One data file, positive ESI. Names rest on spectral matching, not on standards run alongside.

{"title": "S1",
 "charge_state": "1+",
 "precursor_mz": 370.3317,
 "peaks": [[54.9252, 34], [70.0654, 111, "C4H8N+"], [88.0758, 506, "C4H10NO+"], [106.0862, 1000, "C4H12NO2+"], [309.2794, 128, "C20H37O2+ (loss of C2H7NO)"], [352.3193, 41], [370.3296, 91, "C22H44NO3+ (precursor)"]]}
Annotation: C22H43NO3, [M+H]+: FA 18:1 amide of diethanolamine or an isomer (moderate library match). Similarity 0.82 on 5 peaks. Observed at 7.3 min.

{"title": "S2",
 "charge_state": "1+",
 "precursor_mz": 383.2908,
 "peaks": [[56.8948, 40], [57.0703, 64, "C4H9+"], [71.0859, 62, "C5H11+"], [87.8777, 42], [121.1008, 186, "C9H13+"], [131.0862, 46, "C10H11+"], [134.0961, 90, "C9H12N+"], [148.1119, 103, "C10H14N+"], [149.0958, 146, "C10H13O+"], [159.9691, 62], [166.1221, 104, "C10H16NO+"], [167.1067, 256, "C10H15O2+"], [176.1068, 215, "C11H14NO+"], [194.1174, 1000, "C11H16NO2+"], [212.1283, 521, "C11H18NO3+"], [263.0675, 53], [324.2513, 64]]}
Annotation: Likely formula C21H35NO4 ([M+NH4]+, ion C21H39N2O4+). Observed at 7.5 min.

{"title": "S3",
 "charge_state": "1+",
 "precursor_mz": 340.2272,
 "peaks": [[69.0702, 30], [81.0699, 22], [93.0700, 22], [95.0854, 48, "C7H11+"], [97.0373, 23], [107.0858, 22], [121.1012, 38], [130.0651, 1000, "C9H8N+"], [167.1075, 33], [168.9494, 28], [178.9041, 23], [238.1592, 49, "C17H20N+"], [251.1311, 31], [252.1380, 55, "C17H18NO+ (loss of C5H12O)"], [266.1541, 33], [270.1491, 24], [294.2212, 131, "C21H28N+ (loss of CH2O2)"], [296.2362, 41], [322.2153, 156], [340.2263, 319, "C22H30NO2+ (precursor)"]]}
Annotation: Likely formula C22H29NO2 ([M+H]+, ion C22H30NO2+). Observed at 7.0 min.

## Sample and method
Source given for the study: environmental samples
Mass spectrometer: Q Exactive
Study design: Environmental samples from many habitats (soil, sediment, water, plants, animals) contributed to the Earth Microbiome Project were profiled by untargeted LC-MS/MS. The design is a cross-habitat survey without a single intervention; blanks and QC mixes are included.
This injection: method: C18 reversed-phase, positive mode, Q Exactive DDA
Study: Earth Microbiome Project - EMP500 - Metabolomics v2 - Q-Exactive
